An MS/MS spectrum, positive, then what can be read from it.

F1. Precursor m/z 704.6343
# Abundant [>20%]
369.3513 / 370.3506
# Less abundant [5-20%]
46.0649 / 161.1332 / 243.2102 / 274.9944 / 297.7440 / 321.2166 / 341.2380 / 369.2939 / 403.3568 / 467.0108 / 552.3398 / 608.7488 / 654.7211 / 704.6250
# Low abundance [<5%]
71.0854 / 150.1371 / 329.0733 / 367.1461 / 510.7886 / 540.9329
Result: cholesteryl ester; CE 21:4; C48H78O2; [M+NH4]+.
Peak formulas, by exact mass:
  m/z 704.6250 C48H82NO2+ (precursor)
  m/z 403.3568 C27H47O2+
  m/z 369.3513 C27H45+
  m/z 243.2102 C18H27+
  m/z 161.1332 C12H17+
  m/z 71.0854 C5H11+
  m/z 46.0649 C2H8N+

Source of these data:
Organism: Homo sapiens
Mass spectrometer: 6545 Q-TOF LC/MS
This injection: dose: 40 uL injection
Title: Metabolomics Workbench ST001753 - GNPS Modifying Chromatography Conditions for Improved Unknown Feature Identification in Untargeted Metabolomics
